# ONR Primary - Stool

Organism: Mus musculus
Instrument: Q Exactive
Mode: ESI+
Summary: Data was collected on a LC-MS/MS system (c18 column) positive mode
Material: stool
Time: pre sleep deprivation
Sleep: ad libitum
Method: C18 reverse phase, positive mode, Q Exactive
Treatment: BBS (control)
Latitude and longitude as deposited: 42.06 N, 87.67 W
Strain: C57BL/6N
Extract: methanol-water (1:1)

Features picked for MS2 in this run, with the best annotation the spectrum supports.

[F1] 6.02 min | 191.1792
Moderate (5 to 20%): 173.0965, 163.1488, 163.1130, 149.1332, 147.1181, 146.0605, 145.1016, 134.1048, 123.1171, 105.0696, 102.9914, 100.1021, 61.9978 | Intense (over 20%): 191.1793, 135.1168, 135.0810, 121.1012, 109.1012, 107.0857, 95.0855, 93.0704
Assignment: Ion formula C14H23+; adduct and structure open. (p = 1.00).
Peak formulas, by exact mass: 191.1793 C14H23+ precursor | 163.1488 C12H19+ (C2H4 lost) | 149.1332 C11H17+ (C3H6 lost) | 135.1168 C10H15+ (C4H8 lost) | 123.1171 C9H15+ (C5H8 lost) | 121.1012 C9H13+ (C5H10 lost) | 109.1012 C8H13+ (C6H10 lost) | 107.0857 C8H11+ (C6H12 lost) | 105.0696 C8H9+ (C6H14 lost) | 95.0855 C7H11+ (C7H12 lost) | 93.0704 C7H9+ (C7H14 lost)

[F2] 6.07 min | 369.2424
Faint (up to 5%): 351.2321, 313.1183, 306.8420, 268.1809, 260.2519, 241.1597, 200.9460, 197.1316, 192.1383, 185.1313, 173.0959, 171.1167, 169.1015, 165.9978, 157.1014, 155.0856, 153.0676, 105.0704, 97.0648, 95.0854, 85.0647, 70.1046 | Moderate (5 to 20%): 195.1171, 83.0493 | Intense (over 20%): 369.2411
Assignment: Best ion formula, uncertain: C24H33O3+. (p = 0.81).
Peak formulas, by exact mass: 369.2411 C24H33O3+ precursor | 351.2321 C24H31O2+ (H2O lost) | 268.1809 C19H24O+• | 241.1597 C17H21O+ | 197.1316 C15H17+ | 195.1171 C15H15+ | 173.0959 C12H13O+ | 171.1167 C13H15+ | 169.1015 C13H13+ | 157.1014 C12H13+ | 155.0856 C12H11+ | 105.0704 C8H9+ | 97.0648 C6H9O+ | 95.0854 C7H11+ | 85.0647 C5H9O+ | 83.0493 C5H7O+

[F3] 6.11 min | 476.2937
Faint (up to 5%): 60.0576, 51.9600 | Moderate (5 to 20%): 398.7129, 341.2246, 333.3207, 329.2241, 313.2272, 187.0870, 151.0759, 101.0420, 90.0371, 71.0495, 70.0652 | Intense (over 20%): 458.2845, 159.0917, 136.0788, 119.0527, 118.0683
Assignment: C26H42N3O3S+; most likely C26H41N3O3S as [M+H]+. No structure assigned. Class: Carboxylic acids and derivatives. (p = 0.95).
Peak formulas, by exact mass: 458.2845 C26H40N3O2S+ (H2O lost) | 341.2246 C18H33N2O2S+ | 329.2241 C17H33N2O2S+ | 313.2272 C20H29N2O+ | 187.0870 C11H11N2O+ | 159.0917 C10H11N2+ | 151.0759 C9H11O2+ | 136.0788 C5H14NOS+ | 119.0527 C5H11OS+ | 118.0683 C5H12NS+ | 101.0420 C5H9S+ | 90.0371 C3H8NS+ | 71.0495 C4H7O+ | 70.0652 C4H8N+
Ranked candidates for C26H41N3O3S [M+H]+: CCCCCCCCCC(=O)NC(Cc1c[nH]c2ccccc12)C(=O)NC(CO)CCSC (in silico) 17% | something else 83%

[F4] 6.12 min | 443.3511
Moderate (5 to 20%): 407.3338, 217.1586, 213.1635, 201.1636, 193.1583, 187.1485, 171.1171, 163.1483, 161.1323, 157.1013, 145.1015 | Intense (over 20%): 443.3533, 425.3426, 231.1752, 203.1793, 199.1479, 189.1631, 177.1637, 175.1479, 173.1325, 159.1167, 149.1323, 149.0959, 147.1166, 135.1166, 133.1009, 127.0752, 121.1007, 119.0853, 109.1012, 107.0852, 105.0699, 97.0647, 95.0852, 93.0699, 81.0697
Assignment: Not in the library, but it fragments like 22-Hydoxy-2-hopen-1-one (CC(C)(O)C1CCC2(C)C1CCC1(C)C2CCC2C3(C)C(=O)C=CC(C)(C)C3CCC21C) offset by +1.9793 = +O -CH2. That gives C29H46O3 ([M+H]+). The formula is firmer than the structure.
Peak formulas, by exact mass: 443.3533 C29H47O3+ precursor | 425.3426 C29H45O2+ (H2O lost) | 217.1586 C15H21O+ | 213.1635 C16H21+ | 203.1793 C15H23+ | 201.1636 C15H21+ | 199.1479 C15H19+ | 193.1583 C13H21O+ | 189.1631 C14H21+ | 187.1485 C14H19+ | 177.1637 C13H21+ | 175.1479 C13H19+ | 173.1325 C13H17+ | 171.1171 C13H15+ | 163.1483 C12H19+ | 161.1323 C12H17+ | 159.1167 C12H15+ | 149.1323 C11H17+ | 149.0959 C10H13O+ | 147.1166 C11H15+ | 145.1015 C11H13+ | 135.1166 C10H15+ | 133.1009 C10H13+ | 127.0752 C7H11O2+ | 121.1007 C9H13+ | 119.0853 C9H11+ | 109.1012 C8H13+ | 107.0852 C8H11+ | 105.0699 C8H9+ | 97.0647 C6H9O+ | 95.0852 C7H11+ | 93.0699 C7H9+ | 81.0697 C6H9+

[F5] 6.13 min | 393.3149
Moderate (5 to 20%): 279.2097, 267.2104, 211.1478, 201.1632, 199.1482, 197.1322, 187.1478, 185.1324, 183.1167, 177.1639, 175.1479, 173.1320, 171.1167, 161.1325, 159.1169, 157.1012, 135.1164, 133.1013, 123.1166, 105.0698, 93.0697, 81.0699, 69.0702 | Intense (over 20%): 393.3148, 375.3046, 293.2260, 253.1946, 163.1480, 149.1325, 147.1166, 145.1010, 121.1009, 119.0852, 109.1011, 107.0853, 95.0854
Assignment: Ion formula C28H41O+; adduct and structure open. (p = 0.90).
Peak formulas, by exact mass: 393.3148 C28H41O+ precursor | 375.3046 C28H39+ (H2O lost) | 293.2260 C22H29+ | 279.2097 C21H27+ | 267.2104 C20H27+ | 253.1946 C19H25+ | 211.1478 C16H19+ | 201.1632 C15H21+ | 199.1482 C15H19+ | 197.1322 C15H17+ | 187.1478 C14H19+ | 185.1324 C14H17+ | 183.1167 C14H15+ | 177.1639 C13H21+ | 175.1479 C13H19+ | 173.1320 C13H17+ | 171.1167 C13H15+ | 163.1480 C12H19+ | 161.1325 C12H17+ | 159.1169 C12H15+ | 157.1012 C12H13+ | 149.1325 C11H17+ | 147.1166 C11H15+ | 145.1010 C11H13+ | 135.1164 C10H15+ | 133.1013 C10H13+ | 123.1166 C9H15+ | 121.1009 C9H13+ | 119.0852 C9H11+ | 109.1011 C8H13+ | 107.0853 C8H11+ | 105.0698 C8H9+ | 95.0854 C7H11+ | 93.0697 C7H9+ | 81.0699 C6H9+ | 69.0702 C5H9+

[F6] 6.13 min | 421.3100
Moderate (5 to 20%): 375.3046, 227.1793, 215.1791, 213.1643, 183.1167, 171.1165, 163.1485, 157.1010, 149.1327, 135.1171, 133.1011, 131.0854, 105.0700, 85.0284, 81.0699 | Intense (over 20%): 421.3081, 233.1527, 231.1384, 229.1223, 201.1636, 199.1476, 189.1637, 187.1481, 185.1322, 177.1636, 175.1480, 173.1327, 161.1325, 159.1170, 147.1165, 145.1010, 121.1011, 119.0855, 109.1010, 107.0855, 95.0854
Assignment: Ion formula C29H41O2+; adduct and structure open. (p = 0.99).
Peak formulas, by exact mass: 421.3081 C29H41O2+ precursor | 375.3046 C28H39+ (CH2O2 lost) | 233.1527 C15H21O2+ | 231.1384 C15H19O2+ | 229.1223 C15H17O2+ | 227.1793 C17H23+ | 215.1791 C16H23+ | 213.1643 C16H21+ | 201.1636 C15H21+ | 199.1476 C15H19+ | 189.1637 C14H21+ | 187.1481 C14H19+ | 185.1322 C14H17+ | 183.1167 C14H15+ | 177.1636 C13H21+ | 175.1480 C13H19+ | 173.1327 C13H17+ | 171.1165 C13H15+ | 163.1485 C12H19+ | 161.1325 C12H17+ | 159.1170 C12H15+ | 157.1010 C12H13+ | 149.1327 C11H17+ | 147.1165 C11H15+ | 145.1010 C11H13+ | 135.1171 C10H15+ | 133.1011 C10H13+ | 131.0854 C10H11+ | 121.1011 C9H13+ | 119.0855 C9H11+ | 109.1010 C8H13+ | 107.0855 C8H11+ | 105.0700 C8H9+ | 95.0854 C7H11+ | 85.0284 C4H5O2+ | 81.0699 C6H9+

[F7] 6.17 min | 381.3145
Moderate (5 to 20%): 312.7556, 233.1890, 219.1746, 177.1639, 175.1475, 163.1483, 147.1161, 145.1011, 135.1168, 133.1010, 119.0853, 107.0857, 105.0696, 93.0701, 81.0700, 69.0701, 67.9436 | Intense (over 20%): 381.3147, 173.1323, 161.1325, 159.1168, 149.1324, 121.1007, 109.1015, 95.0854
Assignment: Ion formula C27H41O+; adduct and structure open. (p = 0.99).
Peak formulas, by exact mass: 381.3147 C27H41O+ precursor | 233.1890 C16H25O+ | 219.1746 C15H23O+ | 177.1639 C13H21+ | 175.1475 C13H19+ | 173.1323 C13H17+ | 163.1483 C12H19+ | 161.1325 C12H17+ | 159.1168 C12H15+ | 149.1324 C11H17+ | 147.1161 C11H15+ | 145.1011 C11H13+ | 135.1168 C10H15+ | 133.1010 C10H13+ | 121.1007 C9H13+ | 119.0853 C9H11+ | 109.1015 C8H13+ | 107.0857 C8H11+ | 105.0696 C8H9+ | 95.0854 C7H11+ | 93.0701 C7H9+ | 81.0700 C6H9+ | 69.0701 C5H9+

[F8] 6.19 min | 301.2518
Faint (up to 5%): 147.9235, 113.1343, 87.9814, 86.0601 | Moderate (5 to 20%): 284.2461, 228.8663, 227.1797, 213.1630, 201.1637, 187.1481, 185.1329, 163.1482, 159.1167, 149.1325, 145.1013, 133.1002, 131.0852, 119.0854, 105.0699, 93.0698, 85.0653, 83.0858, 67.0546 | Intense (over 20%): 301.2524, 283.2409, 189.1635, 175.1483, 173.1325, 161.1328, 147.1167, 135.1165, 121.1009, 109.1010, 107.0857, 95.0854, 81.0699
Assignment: Ion formula C21H33O+; adduct and structure open. Class: Steroids and steroid derivatives. (p = 1.00).
Peak formulas, by exact mass: 301.2524 C21H33O+ precursor | 283.2409 C21H31+ (H2O lost) | 227.1797 C17H23+ (C4H10O lost) | 213.1630 C16H21+ (C5H12O lost) | 201.1637 C15H21+ | 189.1635 C14H21+ | 187.1481 C14H19+ | 185.1329 C14H17+ | 175.1483 C13H19+ | 173.1325 C13H17+ | 163.1482 C12H19+ | 161.1328 C12H17+ | 159.1167 C12H15+ | 149.1325 C11H17+ | 147.1167 C11H15+ | 145.1013 C11H13+ | 135.1165 C10H15+ | 133.1002 C10H13+ | 131.0852 C10H11+ | 121.1009 C9H13+ | 119.0854 C9H11+ | 109.1010 C8H13+ | 107.0857 C8H11+ | 105.0699 C8H9+ | 95.0854 C7H11+ | 93.0698 C7H9+ | 85.0653 C5H9O+ | 83.0858 C6H11+ | 81.0699 C6H9+ | 67.0546 C5H7+

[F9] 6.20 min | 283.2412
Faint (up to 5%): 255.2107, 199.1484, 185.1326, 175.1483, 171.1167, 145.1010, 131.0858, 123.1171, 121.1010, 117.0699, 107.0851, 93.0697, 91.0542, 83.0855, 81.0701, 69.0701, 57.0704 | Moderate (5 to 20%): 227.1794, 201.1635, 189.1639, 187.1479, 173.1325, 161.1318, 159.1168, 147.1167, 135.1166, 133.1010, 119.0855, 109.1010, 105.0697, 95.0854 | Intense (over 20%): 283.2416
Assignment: Ion formula C21H31+; adduct and structure open. (p = 0.95).
Peak formulas, by exact mass: 283.2416 C21H31+ precursor | 255.2107 C19H27+ (C2H4 lost) | 227.1794 C17H23+ (C4H8 lost) | 201.1635 C15H21+ (C6H10 lost) | 199.1484 C15H19+ (C6H12 lost) | 189.1639 C14H21+ (C7H10 lost) | 187.1479 C14H19+ (C7H12 lost) | 185.1326 C14H17+ (C7H14 lost) | 175.1483 C13H19+ | 173.1325 C13H17+ | 171.1167 C13H15+ | 161.1318 C12H17+ | 159.1168 C12H15+ | 147.1167 C11H15+ | 145.1010 C11H13+ | 135.1166 C10H15+ | 133.1010 C10H13+ | 131.0858 C10H11+ | 123.1171 C9H15+ | 121.1010 C9H13+ | 119.0855 C9H11+ | 117.0699 C9H9+ | 109.1010 C8H13+ | 107.0851 C8H11+ | 105.0697 C8H9+ | 95.0854 C7H11+ | 93.0697 C7H9+ | 91.0542 C7H7+ | 83.0855 C6H11+ | 81.0701 C6H9+ | 69.0701 C5H9+ | 57.0704 C4H9+
Ranked candidates for C21H34O2 [M+H-2H2O]+: C=CC1CCC2C3C(O)CC4CC(O)CCC4(C)C3CCC12C 16% | C=CC1CCC2C3CCC4CC(O)CCC4(C)C3CC(O)C12C 9% | something else 75%

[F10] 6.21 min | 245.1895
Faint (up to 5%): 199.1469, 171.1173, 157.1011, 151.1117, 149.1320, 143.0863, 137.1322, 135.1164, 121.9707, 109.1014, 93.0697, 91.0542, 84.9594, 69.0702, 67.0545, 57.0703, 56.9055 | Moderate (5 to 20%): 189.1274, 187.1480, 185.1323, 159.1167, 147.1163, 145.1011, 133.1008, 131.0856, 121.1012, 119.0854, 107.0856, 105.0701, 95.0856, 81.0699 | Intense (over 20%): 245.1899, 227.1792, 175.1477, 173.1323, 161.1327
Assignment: Ion formula C17H25O+; adduct and structure open. (p = 0.99).
Peak formulas, by exact mass: 245.1899 C17H25O+ precursor | 227.1792 C17H23+ (H2O lost) | 189.1274 C13H17O+ (C4H8 lost) | 187.1480 C14H19+ (C3H6O lost) | 185.1323 C14H17+ (C3H8O lost) | 175.1477 C13H19+ (C4H6O lost) | 173.1323 C13H17+ (C4H8O lost) | 171.1173 C13H15+ (C4H10O lost) | 161.1327 C12H17+ (C5H8O lost) | 159.1167 C12H15+ (C5H10O lost) | 157.1011 C12H13+ (C5H12O lost) | 151.1117 C10H15O+ (C7H10 lost) | 149.1320 C11H17+ (C6H8O lost) | 147.1163 C11H15+ (C6H10O lost) | 145.1011 C11H13+ | 143.0863 C11H11+ | 137.1322 C10H17+ | 135.1164 C10H15+ | 133.1008 C10H13+ | 131.0856 C10H11+ | 121.1012 C9H13+ | 119.0854 C9H11+ | 109.1014 C8H13+ | 107.0856 C8H11+ | 105.0701 C8H9+ | 95.0856 C7H11+ | 93.0697 C7H9+ | 91.0542 C7H7+ | 81.0699 C6H9+ | 69.0702 C5H9+ | 67.0545 C5H7+ | 57.0703 C4H9+

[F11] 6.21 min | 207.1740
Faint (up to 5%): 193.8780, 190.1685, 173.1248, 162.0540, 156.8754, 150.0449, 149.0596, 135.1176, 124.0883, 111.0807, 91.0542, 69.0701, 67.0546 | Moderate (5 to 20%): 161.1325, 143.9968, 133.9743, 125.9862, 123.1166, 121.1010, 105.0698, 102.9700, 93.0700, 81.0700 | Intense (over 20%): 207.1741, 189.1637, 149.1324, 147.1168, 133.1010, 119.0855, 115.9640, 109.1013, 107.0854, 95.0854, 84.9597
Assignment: Ion formula C14H23O+; adduct and structure open. (p = 1.00).
Peak formulas, by exact mass: 207.1741 C14H23O+ precursor | 189.1637 C14H21+ (H2O lost) | 161.1325 C12H17+ (C2H6O lost) | 149.1324 C11H17+ (C3H6O lost) | 147.1168 C11H15+ (C3H8O lost) | 133.1010 C10H13+ (C4H10O lost) | 123.1166 C9H15+ (C5H8O lost) | 121.1010 C9H13+ (C5H10O lost) | 119.0855 C9H11+ (C5H12O lost) | 111.0807 C7H11O+ (C7H12 lost) | 109.1013 C8H13+ (C6H10O lost) | 107.0854 C8H11+ | 105.0698 C8H9+ | 95.0854 C7H11+ | 93.0700 C7H9+ | 81.0700 C6H9+ | 67.0546 C5H7+

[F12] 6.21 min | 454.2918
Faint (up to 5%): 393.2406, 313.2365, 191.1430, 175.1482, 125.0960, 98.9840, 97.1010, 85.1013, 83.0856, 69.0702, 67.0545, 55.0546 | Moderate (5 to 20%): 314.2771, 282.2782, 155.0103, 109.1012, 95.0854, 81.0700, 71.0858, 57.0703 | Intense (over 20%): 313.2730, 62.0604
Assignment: Fragments are those of a lysophosphatidylethanolamine. Mass fits LPE 16:0, C21H44NO7P, as [M+H]+.
Peak formulas, by exact mass: 313.2730 C19H37O3+ | 282.2782 C18H36NO+ | 155.0103 C3H8O5P+ | 109.1012 C8H13+ | 95.0854 C7H11+ | 81.0700 C6H9+ | 71.0858 C5H11+ | 62.0604 C2H8NO+ | 57.0703 C4H9+
